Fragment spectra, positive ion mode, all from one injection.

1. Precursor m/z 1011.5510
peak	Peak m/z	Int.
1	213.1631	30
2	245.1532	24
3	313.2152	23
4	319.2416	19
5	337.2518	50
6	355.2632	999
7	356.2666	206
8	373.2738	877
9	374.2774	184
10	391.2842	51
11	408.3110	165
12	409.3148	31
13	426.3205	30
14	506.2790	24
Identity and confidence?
Unassigned. tR 3.7 min.

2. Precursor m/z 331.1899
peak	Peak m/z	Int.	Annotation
1	95.0855	125	C7H11+
2	107.0854	163	C8H11+
3	147.0804	189	C10H11O+ loss of C10H16O3
4	163.0753	135	C10H11O2+ loss of C10H16O2
5	177.0909	149	C11H13O2+ loss of C9H14O2
6	197.1321	121	C15H17+ loss of C5H10O4
7	211.1117	235	C15H15O+ loss of C5H12O3
8	215.1432	143	C15H19O+ loss of C5H8O3
9	261.1481	445	C16H21O3+ loss of C4H6O
10	267.1740	608	C19H23O+ loss of CH2O2 + H2O
11	268.1773	138
12	285.1842	339	C19H25O2+ loss of CH2O2
13	313.1788	221	C20H25O3+ loss of H2O
14	331.1897	999	C20H27O4+ (precursor)
What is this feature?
Ion formula C20H27O4+; adduct and structure open. Confidence 1.00. tR 3.4 min.

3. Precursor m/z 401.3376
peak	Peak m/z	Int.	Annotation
1	67.0546	54	C5H7+
2	72.0811	514	C4H10N+
3	73.0650	89	C4H9O+
4	81.0701	90	C6H9+
5	95.0855	124	C7H11+
6	109.1012	93	C8H13+
7	121.1011	57
8	267.2308	54	C17H31O2+ loss of C5H14N2O2
9	348.2892	89	C22H38NO2+ loss of 2 H2O + NH3
10	365.3172	93	C22H41N2O2+ loss of 2 H2O
11	366.2989	210	C22H40NO3+ loss of H2O + NH3
12	383.3279	183	C22H43N2O3+ loss of H2O
13	384.3135	63
14	401.3377	999	C22H45N2O4+ (precursor)
Which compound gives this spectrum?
Likely formula C22H44N2O4 ([M+H]+, ion C22H45N2O4+). Confidence 0.95. tR 3.6 min.

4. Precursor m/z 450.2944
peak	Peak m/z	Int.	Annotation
1	81.0700	59	C6H9+
2	83.0605	38	C4H7N2+
3	95.0604	96	C5H7N2+
4	95.0854	47	C7H11+
5	107.0854	36	C8H11+
6	110.0712	618	C5H8N3+
7	112.0869	71	C5H10N3+
8	136.0617	112
9	156.0768	296	C6H10N3O2+
10	287.0916	53
11	369.0639	43
12	404.2903	184	C23H38N3O3+ loss of CH2O2
13	405.2936	58
14	450.2949	999	C24H40N3O5+ (precursor)
Identity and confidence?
Likely formula C24H39N3O5 ([M+H]+, ion C24H40N3O5+). Class: Carboxylic acids and derivatives. Confidence 0.74. tR 3.3 min.

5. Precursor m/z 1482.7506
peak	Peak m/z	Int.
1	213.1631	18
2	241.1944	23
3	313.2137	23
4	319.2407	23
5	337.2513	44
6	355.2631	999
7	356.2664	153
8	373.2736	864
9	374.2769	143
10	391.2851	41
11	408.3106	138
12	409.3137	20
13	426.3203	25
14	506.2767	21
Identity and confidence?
No annotation. tR 3.7 min.

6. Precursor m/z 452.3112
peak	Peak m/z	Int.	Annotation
1	81.0701	47	C6H9+
2	93.0698	30	C7H9+
3	95.0604	69	C5H7N2+
4	95.0855	55	C7H11+
5	107.0854	45	C8H11+
6	109.1011	42	C8H13+
7	110.0713	530	C5H8N3+
8	112.0869	58	C5H10N3+
9	121.1011	34
10	156.0768	302	C6H10N3O2+
11	159.1167	37	C12H15+
12	406.3059	175	C23H40N3O3+ loss of CH2O2
13	407.3106	34
14	452.3117	999	C24H42N3O5+ (precursor)
Annotation?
Likely formula C24H41N3O5 ([M+H]+, ion C24H42N3O5+). Class: Carboxylic acids and derivatives. Confidence 0.87. tR 3.4 min.
Ranked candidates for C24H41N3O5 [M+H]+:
- O=C(O)CCCCCCCCCCCCCCCCC(=O)NC(Cc1cnc[nH]1)C(=O)O (in silico) 0.09
- O=C(CCCCCCCC1OC1CCCCCCCCO)NC(Cc1cnc[nH]1)C(=O)O (in silico) 0.05
- not listed 0.86

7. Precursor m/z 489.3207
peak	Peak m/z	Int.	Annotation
1	95.0855	344	C7H11+
2	105.0698	245	C8H9+
3	107.0854	298
4	119.0855	411	C9H11+
5	131.0855	300	C10H11+
6	133.1011	416	C10H13+
7	145.1011	406	C11H13+
8	147.1167	240	C11H15+
9	157.1012	295	C12H13+
10	159.1168	584	C12H15+
11	161.1324	999	C12H17+
12	171.1167	290	C13H15+
13	173.1324	705	C13H17+
14	187.1479	330	C14H19+
Which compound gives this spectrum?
Level 3: related to the [M+H-H2O]+ ion of Arjungenin, CC1(C)CCC2(C(=O)O)CCC3(C)C(=CCC4C5(C)CC(O)C(O)C(C)(CO)C5CCC43C)C2C1O, with +O -CH2 (+1.9793 Da). That gives C29H45O6+. Treat the relationship as a lead only. tR 3.6 min.

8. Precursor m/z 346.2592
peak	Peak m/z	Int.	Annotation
1	67.0546	332	C5H7+
2	81.0700	363	C6H9+
3	93.0700	227	C7H9+
4	95.0855	279	C7H11+
5	107.0855	370	C8H11+
6	109.1012	492	C8H13+
7	121.1011	189
8	125.0961	198	C8H13O+
9	133.1011	236	C10H13+
10	149.1325	186	C11H17+ loss of C7H19NO5
11	155.1066	402	C9H15O2+ loss of C9H21NO3
12	173.1173	999	C9H17O3+ loss of C9H19NO2
13	195.1378	345
14	275.2000	636	C18H27O2+ loss of H9NO3
Identity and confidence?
Likely formula C18H32O5 ([M+NH4]+, ion C18H36NO5+). Class: Fatty Acyls. Confidence 0.98. tR 3.6 min.

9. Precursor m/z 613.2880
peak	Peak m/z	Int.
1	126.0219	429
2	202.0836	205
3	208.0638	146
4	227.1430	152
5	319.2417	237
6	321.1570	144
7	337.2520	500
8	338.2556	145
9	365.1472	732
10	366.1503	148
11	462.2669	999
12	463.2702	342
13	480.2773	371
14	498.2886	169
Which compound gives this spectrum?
Unknown. tR 3.2 min.

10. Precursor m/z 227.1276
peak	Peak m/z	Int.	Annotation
1	79.0544	99	C6H7+ loss of C6H12O4
2	81.0701	132	C6H9+ loss of C6H10O4
3	83.0857	102	C6H11+ loss of C6H8O4
4	93.0699	187	C7H9+ loss of C5H10O4
5	95.0855	308	C7H11+ loss of C5H8O4
6	107.0855	221	C8H11+ loss of C4H8O4
7	119.0854	88	C9H11+ loss of C3H8O4
8	121.1010	163
9	135.1167	626	C10H15+ loss of C2H4O4
10	145.1010	291	C11H13+ loss of CH6O4
11	163.1117	897	C11H15O+ loss of CH2O2 + H2O
12	164.1152	116
13	181.1221	219	C11H17O2+ loss of CH2O2
14	227.1276	999	C12H19O4+ (precursor)
Annotation?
Likely formula C12H18O4 ([M+H]+, ion C12H19O4+). Confidence 0.92. tR 3.3 min.

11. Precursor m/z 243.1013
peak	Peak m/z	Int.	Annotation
1	105.0698	117	C8H9+ loss of C7H6O3
2	107.0491	610	C7H7O+ hydroxybenzyl
3	108.0524	47
4	121.0645	16	C8H9O+ loss of C7H6O2
5	123.0440	970	C7H7O2+ loss of C8H8O
6	124.0473	78
7	133.0647	999	C9H9O+ loss of C6H6O2
8	134.0680	106
9	135.0440	15	C8H7O2+ loss of C7H8O
10	137.0599	28	C8H9O2+ loss of C7H6O
11	149.0596	52	C9H9O2+ loss of C6H6O
12	202.0318	13
13	216.0477	73
14	243.1013	105	C15H15O3+ (precursor)
What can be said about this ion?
C15H14O3, seen as [M+H]+. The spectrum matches Equol, c1cc(O)ccc1C1COc2cc(O)ccc2C1 (MSI level 2). (Phenylpropanoids and polyketides / Isoflavonoids). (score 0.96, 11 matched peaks). tR 3.6 min.

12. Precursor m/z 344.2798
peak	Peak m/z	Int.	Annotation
1	57.0704	228	C4H9+
2	60.0448	164	C2H6NO+
3	81.0700	250	C6H9+
4	82.0653	580	C5H8N+
5	83.0856	177	C6H11+
6	93.0698	234	C7H9+
7	94.0651	169	C6H8N+
8	95.0855	220	C7H11+
9	97.1012	239	C7H13+
10	107.0854	166	C8H11+
11	119.0854	178	C9H11+
12	290.2470	177	C19H32NO+ loss of 3 H2O
13	308.2576	999	C19H34NO2+ loss of 2 H2O
14	309.2605	262
Identity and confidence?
Ion formula C19H38NO4+; adduct and structure open. Confidence 0.98. tR 3.3 min.

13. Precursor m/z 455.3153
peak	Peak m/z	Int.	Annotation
1	81.0701	636	C6H9+
2	95.0855	962	C7H11+
3	107.0856	719	C8H11+
4	119.0854	736	C9H11+
5	121.1011	704
6	133.1010	716	C10H13+
7	145.1012	663	C11H13+
8	147.1168	605	C11H15+
9	159.1167	876	C12H15+
10	161.1327	718	C12H17+
11	173.1326	784	C13H17+
12	175.1482	534	C13H19+
13	189.1273	636	C13H17O+
14	455.3157	999	C29H43O4+ (precursor)
Annotation?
Ion formula C29H43O4+; adduct and structure open. Confidence 1.00. tR 3.4 min.

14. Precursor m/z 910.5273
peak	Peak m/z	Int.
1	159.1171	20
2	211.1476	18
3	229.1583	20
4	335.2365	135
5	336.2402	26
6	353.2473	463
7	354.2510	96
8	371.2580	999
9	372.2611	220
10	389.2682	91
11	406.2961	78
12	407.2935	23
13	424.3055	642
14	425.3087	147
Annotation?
Not annotated. tR 3.6 min.

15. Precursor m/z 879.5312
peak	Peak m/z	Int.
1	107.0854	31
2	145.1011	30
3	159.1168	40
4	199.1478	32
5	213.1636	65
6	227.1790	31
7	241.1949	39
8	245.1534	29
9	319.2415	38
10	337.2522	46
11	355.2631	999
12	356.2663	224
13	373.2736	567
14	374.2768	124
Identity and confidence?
No annotation. tR 3.7 min.

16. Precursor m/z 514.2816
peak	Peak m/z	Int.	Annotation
1	126.0219	999	C2H8NO3S+
2	199.1478	134	C15H19+
3	208.0632	147	C7H14NO4S+
4	227.1431	258	C16H19O+
5	235.1485	141	C18H19+
6	253.1579	155	C18H21O+
7	317.2262	281	C24H29+ loss of C2H15NO7S
8	335.2364	824	C24H31O+ loss of C2H13NO6S
9	336.2394	287
10	353.2472	442	C24H33O2+ loss of C2H11NO5S
11	460.2520	283	C26H38NO4S+ loss of 3 H2O
12	478.2622	393	C26H40NO5S+ loss of 2 H2O
13	479.2657	158
14	496.2721	199	C26H42NO6S+ loss of H2O
Annotation?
Likely formula C26H43NO7S ([M+H]+, ion C26H44NO7S+). Class: Steroids and steroid derivatives. Confidence 0.91. tR 3.3 min.
Ranked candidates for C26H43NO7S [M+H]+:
- 7-oxo-taurodeoxycholate, CC(CCC(=O)NCCS(=O)(=O)O)C1CCC2C3C(=O)CC4CC(O)CCC4(C)C3CC(O)C12C 0.07
- CC(CCC(=O)NCCS(=O)(=O)O)C1CCC2C3C(=O)C(O)C4CC(O)CCC4(C)C3CCC12C (in silico) 0.06
- not listed 0.87

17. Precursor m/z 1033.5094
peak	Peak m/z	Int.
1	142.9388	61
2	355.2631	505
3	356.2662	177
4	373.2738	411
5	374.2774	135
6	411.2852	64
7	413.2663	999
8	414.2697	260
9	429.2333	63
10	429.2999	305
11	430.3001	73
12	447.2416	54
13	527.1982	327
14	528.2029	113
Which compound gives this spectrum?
No confident match or formula. tR 3.7 min.

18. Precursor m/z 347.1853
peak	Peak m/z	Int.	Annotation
1	107.0855	101	C8H11+
2	161.0599	134	C10H9O2+ loss of C10H18O3
3	201.0908	999	C13H13O2+ loss of C7H14O3
4	202.0943	148
5	211.1115	139	C15H15O+ loss of C5H12O4
6	227.1065	110	C15H15O2+ loss of C5H12O3
7	267.1740	634	C19H23O+ loss of CH4O4
8	283.1687	196	C19H23O2+ loss of CH2O2 + H2O
9	285.1840	160	C19H25O2+ loss of CH2O3
10	301.1792	127	C19H25O3+ loss of CH2O2
11	329.1743	648	C20H25O4+ loss of H2O
12	330.1771	155
13	331.1899	202
14	347.1844	289	C20H27O5+ (precursor)
Identity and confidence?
Ion formula C20H27O5+; adduct and structure open. Confidence 1.00. tR 3.4 min.

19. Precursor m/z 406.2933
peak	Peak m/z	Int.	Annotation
1	81.0700	106	C6H9+
2	95.0855	107	C7H11+
3	105.0698	98	C8H9+
4	133.1012	126	C10H13+
5	145.1011	86	C11H13+
6	157.1014	95	C12H13+
7	159.1168	158	C12H15+
8	167.1067	105	C10H15O2+
9	179.1065	203	C11H15O2+
10	353.2475	246	C24H33O2+ loss of 2 H2O + NH3
11	371.2573	128	C24H35O3+ loss of H2O + NH3
12	388.2848	396	C24H38NO3+ loss of H2O
13	389.2695	198	C24H37O4+ loss of NH3
14	406.2956	999	C24H40NO4+ (precursor)
Best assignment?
Best ion formula, uncertain: C24H40NO4+. Class: Steroids and steroid derivatives. Confidence 0.89. tR 3.3 min.

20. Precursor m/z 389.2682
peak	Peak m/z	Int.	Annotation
1	93.0698	146	C7H9+
2	95.0854	130	C7H11+
3	107.0855	141	C8H11+
4	159.1168	165	C12H15+
5	199.1479	108	C15H19+ loss of C9H18O4
6	227.1431	215	C16H19O+ loss of C8H18O3
7	317.2264	116	C24H29+ loss of H8O4
8	335.2365	354	C24H31O+ loss of 3 H2O
9	336.2398	113
10	353.2474	966	C24H33O2+ loss of 2 H2O
11	354.2509	283
12	371.2579	999	C24H35O3+ loss of H2O
13	372.2614	297
14	389.2686	197	C24H37O4+ (precursor)
Best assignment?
Ion formula C24H37O4+; adduct and structure open. Class: Steroids and steroid derivatives. May be an in-source fragment. Confidence 1.00. tR 3.6 min.

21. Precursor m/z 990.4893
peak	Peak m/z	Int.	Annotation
1	70.0654	45	C4H8N+
2	86.0963	14
3	167.0699	15
4	335.2366	114	C24H31O+
5	353.2475	447	C24H33O2+
6	354.2519	100
7	371.2580	999	C24H35O3+
8	372.2615	243
9	389.2692	74	C24H37O4+
10	390.2710	20
11	406.2967	68
12	424.3054	671
13	425.3087	172
14	504.2609	38
Best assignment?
Ion formula C48H80NO16S2+; adduct and structure open. Class: Steroids and steroid derivatives. Another ion of the same compound would help confirm this. Confidence 0.97. tR 3.6 min.

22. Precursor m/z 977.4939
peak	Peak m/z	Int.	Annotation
1	107.0854	22
2	145.1010	27
3	159.1167	29
4	199.1478	27
5	213.1635	56	C16H21+
6	227.1789	29
7	241.1948	36
8	245.1532	32
9	319.2416	32
10	337.2519	48	C24H33O+
11	355.2630	999	C24H35O2+
12	356.2662	217
13	373.2734	777	C24H37O3+
14	374.2767	171
What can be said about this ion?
Ion formula C48H81O16S2+; adduct and structure open. Class: Steroids and steroid derivatives. Confidence 1.00. tR 3.7 min.
Ranked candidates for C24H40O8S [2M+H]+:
- Cholic acid 3-sulfate, CC(CCC(=O)O)C1CCC2C3C(O)CC4CC(OS(=O)(=O)O)CCC4(C)C3CC(O)C12C 0.13
- not listed 0.87

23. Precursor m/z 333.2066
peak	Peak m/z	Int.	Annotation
1	95.0855	288	C7H11+
2	109.1012	335	C8H13+
3	121.1011	337
4	147.0804	499	C10H11O+ loss of C10H18O3
5	159.1167	214	C12H15+ loss of C8H14O4
6	185.1323	297	C14H17+ loss of C6H12O4
7	199.1480	197	C15H19+ loss of C5H10O4
8	241.1948	726	C18H25+ loss of C2H4O4
9	251.1795	252	C19H23+ loss of CH6O4
10	269.1895	683	C19H25O+ loss of CH2O2 + H2O
11	287.1997	999	C19H27O2+ loss of CH2O2
12	288.2028	225
13	315.1950	803	C20H27O3+ loss of H2O
14	333.2053	341	C20H29O4+ (precursor)
What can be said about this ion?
Best ion formula, uncertain: C20H29O4+. Confidence 0.80. tR 3.6 min.

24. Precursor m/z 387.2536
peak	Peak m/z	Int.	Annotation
1	81.0701	184	C6H9+
2	95.0855	233	C7H11+
3	107.0855	171	C8H11+
4	109.1012	159	C8H13+
5	137.0596	999	C8H9O2+
6	147.1170	162	C11H15+
7	159.1168	160	C12H15+
8	167.0702	185	C9H11O3+
9	253.1947	345	C19H25+ loss of C5H10O4
10	271.2050	195	C19H27O+ loss of C5H8O3
11	333.2210	189	C24H29O+ loss of 3 H2O
12	351.2318	496	C24H31O2+ loss of 2 H2O
13	369.2423	472	C24H33O3+ loss of H2O
14	387.2552	305	C24H35O4+ (precursor)
Annotation?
Ion formula C24H35O4+; adduct and structure open. Class: Steroids and steroid derivatives. Confidence 1.00. tR 3.4 min.

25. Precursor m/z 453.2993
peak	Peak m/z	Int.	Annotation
1	95.0856	437	C7H11+
2	105.0698	316	C8H9+
3	107.0855	386	C8H11+
4	110.0713	500
5	119.0855	425	C9H11+
6	133.1011	580	C10H13+
7	145.1010	483	C11H13+
8	147.1168	387	C11H15+
9	156.0767	328
10	159.1168	574	C12H15+
11	161.1325	999	C12H17+
12	173.1323	379	C13H17+
13	187.1479	325	C14H19+
14	355.2635	446	C24H35O2+ loss of C5H6O2
Which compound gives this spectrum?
Ion formula C29H41O4+; adduct and structure open. Confidence 0.92. tR 3.6 min.

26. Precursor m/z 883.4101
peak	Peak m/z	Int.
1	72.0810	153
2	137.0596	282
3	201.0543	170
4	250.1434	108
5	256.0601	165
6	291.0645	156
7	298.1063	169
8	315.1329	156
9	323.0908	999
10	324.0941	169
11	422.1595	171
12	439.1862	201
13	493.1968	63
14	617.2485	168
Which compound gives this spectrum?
Not annotated. tR 3.3 min.

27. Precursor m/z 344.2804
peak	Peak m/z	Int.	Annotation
1	67.0546	289	C5H7+
2	81.0700	418	C6H9+
3	82.0652	607	C5H8N+
4	83.0858	287	C6H11+
5	93.0699	396	C7H9+
6	95.0856	445	C7H11+
7	97.1013	316	C7H13+
8	107.0855	280	C8H11+
9	109.1012	290	C8H13+
10	121.0283	265	C7H5O2+
11	121.1013	313
12	125.0962	285	C8H13O+
13	291.1960	351
14	308.2580	999	C19H34NO2+ loss of 2 H2O
Which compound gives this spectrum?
Ion formula C19H38NO4+; adduct and structure open. Confidence 0.98. tR 3.7 min.

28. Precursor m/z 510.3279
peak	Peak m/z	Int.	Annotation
1	81.0699	348	C6H9+
2	97.1011	311	C7H13+
3	99.0805	350	C6H11O+
4	107.0854	299	C8H11+
5	109.1012	291	C8H13+
6	125.0961	428	C8H13O+
7	137.0595	394	C8H9O2+
8	151.1115	283	C10H15O+
9	161.1325	300	C12H17+
10	189.1119	541	C9H17O4+
11	195.1376	302	C12H19O2+
12	277.2156	999	C18H29O2+
13	295.2262	282
14	355.0806	391
What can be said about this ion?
Ion formula C24H48NO10+; adduct and structure open. Confidence 0.90. tR 3.5 min.

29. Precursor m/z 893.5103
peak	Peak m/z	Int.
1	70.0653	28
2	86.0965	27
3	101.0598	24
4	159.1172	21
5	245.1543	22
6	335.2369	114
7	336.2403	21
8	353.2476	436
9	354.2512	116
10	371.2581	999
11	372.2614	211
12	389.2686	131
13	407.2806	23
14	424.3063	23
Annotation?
No annotation. tR 3.6 min.

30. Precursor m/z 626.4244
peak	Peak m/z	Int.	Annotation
1	70.0654	436	C4H8N+
2	86.0965	999	C5H12N+
3	115.0865	575	C5H11N2O+
4	157.1334	240	C8H17N2O+
5	180.1022	134	C10H14NO2+
6	185.1277	270	C9H17N2O2+
7	198.1240	213	C9H16N3O2+
8	199.1808	482	C11H23N2O+
9	215.1388	137	C10H19N2O3+
10	216.1341	332	C9H18N3O3+
11	227.1756	552	C12H23N2O2+
12	298.2122	324	C15H28N3O3+
13	476.2831	176	C19H38N7O7+ loss of C11H18
14	626.4243	511	C30H56N7O7+ (precursor)
Best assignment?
Likely formula C30H55N7O7 ([M+H]+, ion C30H56N7O7+). Class: Carboxylic acids and derivatives. Confidence 0.98. tR 3.3 min.

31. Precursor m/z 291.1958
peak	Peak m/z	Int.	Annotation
1	81.0700	465	C6H9+
2	93.0699	373	C7H9+ loss of C11H18O3
3	95.0855	577	C7H11+ loss of C11H16O3
4	105.0698	346	C8H9+ loss of C10H18O3
5	109.1012	368	C8H13+ loss of C10H14O3
6	119.0857	347	C9H11+ loss of C9H16O3
7	121.1010	405
8	145.1008	330	C11H13+ loss of C7H14O3
9	166.0863	689
10	227.1433	580	C16H19O+ loss of C2H8O2
11	245.1537	891	C16H21O2+ loss of C2H6O
12	245.1903	341	C17H25O+ loss of CH2O2
13	273.1842	563	C18H25O2+ loss of H2O
14	291.1945	999	C18H27O3+ (precursor)
Annotation?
Ion formula C18H27O3+; adduct and structure open. Confidence 1.00. tR 3.5 min.

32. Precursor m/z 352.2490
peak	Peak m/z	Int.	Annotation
1	81.0700	80	C6H9+
2	93.0697	56	C7H9+
3	95.0855	80	C7H11+
4	107.0854	61	C8H11+
5	109.1009	53	C8H13+
6	121.1011	53
7	145.1011	59	C11H13+
8	157.1009	71	C12H13+ loss of C8H21NO4
9	159.1163	54	C12H15+ loss of C8H19NO4
10	271.1691	56	C18H23O2+ loss of C2H11NO2
11	290.2101	81	C18H28NO2+ loss of C2H6O2
12	308.2213	83	C18H30NO3+ loss of C2H4O
13	335.2349	57
14	352.2487	999	C20H34NO4+ (precursor)
What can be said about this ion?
Best ion formula, uncertain: C20H34NO4+. Confidence 0.80. tR 3.3 min.

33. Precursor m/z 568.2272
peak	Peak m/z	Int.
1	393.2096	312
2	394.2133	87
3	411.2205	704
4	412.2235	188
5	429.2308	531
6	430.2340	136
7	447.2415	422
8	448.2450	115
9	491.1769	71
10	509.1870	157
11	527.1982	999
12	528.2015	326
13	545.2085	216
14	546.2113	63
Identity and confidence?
Unknown. tR 3.7 min.

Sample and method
Sample origin: Mus musculus
Mass spectrometer: Q Exactive
Preparation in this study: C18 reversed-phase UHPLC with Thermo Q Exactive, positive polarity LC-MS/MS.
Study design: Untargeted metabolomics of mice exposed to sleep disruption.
Strain: C57BL/6N
Treatment: sleep disruption (group not specified)
Method: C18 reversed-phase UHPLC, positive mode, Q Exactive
Dataset: ONR MouseStudy
Tags: Sleep disruption
